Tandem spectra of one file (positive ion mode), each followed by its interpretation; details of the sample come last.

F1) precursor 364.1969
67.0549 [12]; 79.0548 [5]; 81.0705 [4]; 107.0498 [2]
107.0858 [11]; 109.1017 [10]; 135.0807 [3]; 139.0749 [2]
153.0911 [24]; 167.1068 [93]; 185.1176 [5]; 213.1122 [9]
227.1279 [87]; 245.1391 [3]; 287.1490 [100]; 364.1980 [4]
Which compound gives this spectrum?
Main product ions: 287.1490 C14H23O6+, 227.1279 C12H19O4+, 167.1068 C10H15O2+, 153.0911 C9H13O2+, 107.0858 C8H11+, 67.0549 C5H7+. C16H30NO8+; most likely C16H26O8 as [M+NH4]+. No structure assigned. tR 17.5 min.

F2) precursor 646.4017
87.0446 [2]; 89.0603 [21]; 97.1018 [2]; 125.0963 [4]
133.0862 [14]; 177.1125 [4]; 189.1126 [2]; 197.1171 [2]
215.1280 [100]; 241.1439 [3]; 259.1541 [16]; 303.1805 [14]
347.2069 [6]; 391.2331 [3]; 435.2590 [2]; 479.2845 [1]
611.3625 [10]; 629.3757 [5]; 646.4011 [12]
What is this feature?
C29H60NO14+; most likely C29H56O14 as [M+NH4]+. No structure assigned. tR 16.4 min.
Ranked candidates for C29H56O14 [M+NH4]+: O=C(O)CCCCCCCC(=O)OCCOCCOCCOCCOCCOCCOCCOCCOCCOCCO (in silico), p=0.16 | not listed, p=0.84

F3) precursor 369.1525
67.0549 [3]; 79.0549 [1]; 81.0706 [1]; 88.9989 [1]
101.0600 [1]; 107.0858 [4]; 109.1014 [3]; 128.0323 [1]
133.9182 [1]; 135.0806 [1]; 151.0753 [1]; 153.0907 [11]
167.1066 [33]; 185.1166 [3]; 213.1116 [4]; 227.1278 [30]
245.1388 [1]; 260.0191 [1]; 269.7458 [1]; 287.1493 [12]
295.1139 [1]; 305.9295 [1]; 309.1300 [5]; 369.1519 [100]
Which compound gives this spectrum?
Peaks explained: 287.1493 C14H23O6+, 227.1278 C12H19O4+, 213.1116 C11H17O4+, 167.1066 C10H15O2+, 153.0907 C9H13O2+, 107.0858 C8H11+. C16H26NaO8+; most likely C16H26O8 as [M+Na]+. No structure assigned. Class: Carboxylic acids and derivatives. tR 17.5 min.
Ranked candidates for C16H26O8 [M+Na]+: 2,7,8-triacetyloxyoctyl acetate, CC(=O)OCC(CCCCC(COC(C)=O)OC(C)=O)OC(C)=O, p=0.06 | COC(=O)C(C)(CCOC(C)=O)CC(CCOC(C)=O)OC(C)=O, p=0.05 | [6-acetyloxy-2,5-bis(acetyloxymethyl)hexyl] acetate, CC(=O)OCC(CCC(COC(C)=O)COC(C)=O)COC(C)=O, p=0.04 | not listed, p=0.85

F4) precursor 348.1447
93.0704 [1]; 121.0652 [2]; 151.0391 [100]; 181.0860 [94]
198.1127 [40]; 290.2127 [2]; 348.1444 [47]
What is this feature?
Peaks explained: 181.0860 C10H13O3+, 151.0391 C8H7O3+. Composition C18H22NO6+; not identified further. tR 17.4 min.

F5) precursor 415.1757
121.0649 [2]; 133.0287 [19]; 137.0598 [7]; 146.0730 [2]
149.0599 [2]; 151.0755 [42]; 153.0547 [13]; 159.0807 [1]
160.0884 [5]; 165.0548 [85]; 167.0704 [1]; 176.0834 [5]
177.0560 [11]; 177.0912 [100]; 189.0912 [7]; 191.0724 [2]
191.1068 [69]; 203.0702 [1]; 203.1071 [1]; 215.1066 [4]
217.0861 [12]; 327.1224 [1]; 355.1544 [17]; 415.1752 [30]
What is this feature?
Fragment formulas: 191.1068 C12H15O2+, 177.0912 C11H13O2+, 165.0548 C9H9O3+. Composition C23H27O7+; not identified further. tR 16.9 min.

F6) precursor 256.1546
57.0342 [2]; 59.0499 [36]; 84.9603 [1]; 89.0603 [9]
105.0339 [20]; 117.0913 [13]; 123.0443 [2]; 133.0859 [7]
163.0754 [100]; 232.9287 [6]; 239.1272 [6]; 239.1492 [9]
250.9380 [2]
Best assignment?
Main product ions: 163.0754 C10H11O2+, 59.0499 C3H7O+. C13H22NO4+; most likely C13H18O4 as [M+NH4]+. No structure assigned. tR 17.1 min.
Ranked candidates for C13H18O4 [M+NH4]+: 1-(2-hydroxypropoxy)propan-2-yl benzoate, CC(O)COCC(C)OC(=O)c1ccccc1, p=0.13 | 1-(1-hydroxypropan-2-yloxy)propan-2-yl benzoate, CC(CO)OCC(C)OC(=O)c1ccccc1, p=0.10 | 2-(2-hydroxypropoxy)propyl benzoate, CC(O)COC(C)COC(=O)c1ccccc1, p=0.04 | 2-(1-hydroxypropan-2-yloxy)propyl benzoate, CC(CO)OC(C)COC(=O)c1ccccc1, p=0.03 | not listed, p=0.70

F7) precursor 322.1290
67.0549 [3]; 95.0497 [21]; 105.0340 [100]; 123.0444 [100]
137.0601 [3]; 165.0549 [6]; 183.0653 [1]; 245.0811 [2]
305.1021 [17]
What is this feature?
Main product ions: 123.0444 C7H7O2+, 105.0340 C7H5O+, 95.0497 C6H7O+. Composition C16H20NO6+; not identified further. tR 16.9 min.

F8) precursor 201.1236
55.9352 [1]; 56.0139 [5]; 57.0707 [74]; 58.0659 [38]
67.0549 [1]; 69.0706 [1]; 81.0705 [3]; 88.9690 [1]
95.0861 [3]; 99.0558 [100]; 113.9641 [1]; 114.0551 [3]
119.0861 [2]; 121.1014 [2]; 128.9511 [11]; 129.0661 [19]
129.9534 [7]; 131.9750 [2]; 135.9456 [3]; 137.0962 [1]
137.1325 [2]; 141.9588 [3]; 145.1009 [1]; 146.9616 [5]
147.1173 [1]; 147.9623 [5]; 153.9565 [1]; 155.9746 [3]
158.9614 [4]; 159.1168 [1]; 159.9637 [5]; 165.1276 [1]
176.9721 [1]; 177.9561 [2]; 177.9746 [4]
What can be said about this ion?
Assigned ions: 99.0558 C4H7N2O+, 58.0659 C3H8N+, 57.0707 C4H9+. Composition C9H17N2O3+; not identified further. tR 17.0 min.

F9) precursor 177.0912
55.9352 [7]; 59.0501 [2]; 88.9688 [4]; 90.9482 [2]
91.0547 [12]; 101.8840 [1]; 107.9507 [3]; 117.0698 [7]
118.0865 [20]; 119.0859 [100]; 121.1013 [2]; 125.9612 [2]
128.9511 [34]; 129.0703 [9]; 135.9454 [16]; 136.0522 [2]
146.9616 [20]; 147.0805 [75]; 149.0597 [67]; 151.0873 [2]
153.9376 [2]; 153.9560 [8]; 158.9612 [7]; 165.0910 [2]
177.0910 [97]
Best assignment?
Peaks explained: 149.0597 C9H9O2+, 147.0805 C10H11O+, 129.0703 C10H9+, 119.0859 C9H11+, 117.0698 C9H9+, 91.0547 C7H7+. Composition C11H13O2+; not identified further. tR 17.4 min.
Ranked candidates for C11H14O3 [M+H-H2O]+: 1-(6-methyl-1,3-benzodioxol-5-yl)propan-2-ol, Cc1cc2c(cc1CC(C)O)OCO2, p=0.18 | 1-(7-methyl-1,3-benzodioxol-5-yl)propan-2-ol, Cc1cc(CC(C)O)cc2c1OCO2, p=0.04 | (6-propyl-1,3-benzodioxol-5-yl)methanol, CCCc1cc2c(cc1CO)OCO2, p=0.03 | not listed, p=0.75

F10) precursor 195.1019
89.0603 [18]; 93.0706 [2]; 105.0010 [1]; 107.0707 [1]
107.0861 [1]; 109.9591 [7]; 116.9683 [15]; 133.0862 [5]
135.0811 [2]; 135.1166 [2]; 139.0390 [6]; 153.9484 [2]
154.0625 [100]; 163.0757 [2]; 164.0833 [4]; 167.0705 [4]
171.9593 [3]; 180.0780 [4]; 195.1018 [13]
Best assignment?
Composition C11H15O3+; not identified further. tR 17.4 min.

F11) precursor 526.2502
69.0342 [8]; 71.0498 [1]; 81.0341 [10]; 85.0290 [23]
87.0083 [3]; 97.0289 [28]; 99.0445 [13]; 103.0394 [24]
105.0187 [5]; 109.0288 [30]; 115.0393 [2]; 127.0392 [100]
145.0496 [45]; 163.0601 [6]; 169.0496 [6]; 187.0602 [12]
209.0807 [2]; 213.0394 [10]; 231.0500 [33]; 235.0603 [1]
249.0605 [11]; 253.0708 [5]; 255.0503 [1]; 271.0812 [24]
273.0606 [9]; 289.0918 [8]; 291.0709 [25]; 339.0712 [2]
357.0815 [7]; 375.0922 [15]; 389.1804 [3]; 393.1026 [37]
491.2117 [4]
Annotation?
Assigned ions: 291.0709 C11H15O9+, 231.0500 C9H11O7+, 145.0496 C6H9O4+, 127.0392 C6H7O3+, 109.0288 C6H5O2+, 97.0289 C5H5O2+. C22H40NO13+; most likely C22H36O13 as [M+NH4]+. No structure assigned. tR 16.6 min.

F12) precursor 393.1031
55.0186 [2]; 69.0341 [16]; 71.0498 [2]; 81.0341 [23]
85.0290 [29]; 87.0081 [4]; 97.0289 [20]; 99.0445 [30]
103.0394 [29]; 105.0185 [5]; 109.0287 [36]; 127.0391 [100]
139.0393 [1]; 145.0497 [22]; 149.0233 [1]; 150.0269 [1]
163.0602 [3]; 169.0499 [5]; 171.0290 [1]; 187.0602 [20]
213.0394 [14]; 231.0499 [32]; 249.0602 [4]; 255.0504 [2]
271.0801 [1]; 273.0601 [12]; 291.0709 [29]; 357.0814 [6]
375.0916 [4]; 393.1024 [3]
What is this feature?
Fragments: 231.0499 C9H11O7+, 127.0391 C6H7O3+, 109.0287 C6H5O2+, 103.0394 C4H7O3+, 99.0445 C5H7O2+, 85.0290 C4H5O2+. Composition C15H21O12+; not identified further. Co-elutes with F11, which gives this ion as a fragment: possibly formed in the source. tR 16.6 min.

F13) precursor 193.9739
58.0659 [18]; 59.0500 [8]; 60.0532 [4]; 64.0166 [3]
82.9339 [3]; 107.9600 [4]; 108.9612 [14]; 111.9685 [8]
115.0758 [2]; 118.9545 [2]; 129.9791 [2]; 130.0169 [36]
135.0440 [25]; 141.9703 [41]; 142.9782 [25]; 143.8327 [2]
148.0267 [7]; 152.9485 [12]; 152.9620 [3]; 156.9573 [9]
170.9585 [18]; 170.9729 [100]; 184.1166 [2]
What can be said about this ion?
Unknown. tR 16.5 min.

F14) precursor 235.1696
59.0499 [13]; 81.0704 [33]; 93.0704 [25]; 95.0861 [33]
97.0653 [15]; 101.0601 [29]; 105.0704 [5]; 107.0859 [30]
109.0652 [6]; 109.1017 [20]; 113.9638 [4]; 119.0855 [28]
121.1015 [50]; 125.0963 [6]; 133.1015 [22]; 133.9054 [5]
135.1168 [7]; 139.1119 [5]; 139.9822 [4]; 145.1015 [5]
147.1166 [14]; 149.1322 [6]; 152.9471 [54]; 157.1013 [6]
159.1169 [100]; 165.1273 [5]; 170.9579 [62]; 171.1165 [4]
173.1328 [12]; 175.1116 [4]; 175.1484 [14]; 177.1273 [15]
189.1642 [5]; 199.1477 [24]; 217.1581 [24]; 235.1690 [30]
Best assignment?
Fragment formulas: 159.1169 C12H15+, 121.1015 C9H13+. Composition C15H23O2+; not identified further. tR 17.1 min.

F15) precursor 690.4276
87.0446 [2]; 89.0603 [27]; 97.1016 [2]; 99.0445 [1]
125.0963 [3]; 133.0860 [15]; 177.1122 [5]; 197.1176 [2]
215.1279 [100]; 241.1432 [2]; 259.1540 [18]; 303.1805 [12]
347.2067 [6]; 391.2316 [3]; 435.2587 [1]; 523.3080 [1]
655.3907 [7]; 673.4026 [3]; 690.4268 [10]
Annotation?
Assigned ions: 655.3907 C31H59O14+, 303.1805 C15H27O6+, 259.1540 C13H23O5+, 215.1279 C11H19O4+, 133.0860 C6H13O3+, 89.0603 C4H9O2+. C31H64NO15+; most likely C31H60O15 as [M+NH4]+. No structure assigned. tR 16.7 min.
Ranked candidates for C31H60O15 [M+NH4]+: O=C(O)CCCCCCCC(=O)OCCOCCOCCOCCOCCOCCOCCOCCOCCOCCOCCO (in silico), p=0.20 | not listed, p=0.80

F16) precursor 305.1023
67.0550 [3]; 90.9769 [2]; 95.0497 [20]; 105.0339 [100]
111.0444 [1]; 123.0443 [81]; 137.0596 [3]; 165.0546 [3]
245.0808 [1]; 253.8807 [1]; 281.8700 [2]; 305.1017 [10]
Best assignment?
Composition C16H17O6+; not identified further. tR 16.9 min.

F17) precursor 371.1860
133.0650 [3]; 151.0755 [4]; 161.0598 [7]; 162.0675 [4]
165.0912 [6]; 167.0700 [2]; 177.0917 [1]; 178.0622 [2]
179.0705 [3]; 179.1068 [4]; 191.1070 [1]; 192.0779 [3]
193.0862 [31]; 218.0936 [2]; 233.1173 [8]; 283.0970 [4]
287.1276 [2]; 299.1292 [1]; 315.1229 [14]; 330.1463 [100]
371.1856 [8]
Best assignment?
Fragment formulas: 315.1229 C18H19O5+, 233.1173 C14H17O3+, 193.0862 C11H13O3+, 161.0598 C10H9O2+. Composition C22H27O5+; not identified further. tR 17.5 min.

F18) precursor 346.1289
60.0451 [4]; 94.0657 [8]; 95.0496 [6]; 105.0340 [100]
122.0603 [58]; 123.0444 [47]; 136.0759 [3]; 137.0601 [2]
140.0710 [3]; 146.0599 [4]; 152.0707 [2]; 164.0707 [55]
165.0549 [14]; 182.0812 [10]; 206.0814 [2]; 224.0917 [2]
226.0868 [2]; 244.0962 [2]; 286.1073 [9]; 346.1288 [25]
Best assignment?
Fragments: 122.0603 C7H8NO+, 105.0340 C7H5O+. Composition C18H20NO6+; not identified further. Class: Benzene and substituted derivatives. tR 16.9 min.

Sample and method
Organism: Piper nigrum
Acquired on: Q Exactive
Material: leaf
Project: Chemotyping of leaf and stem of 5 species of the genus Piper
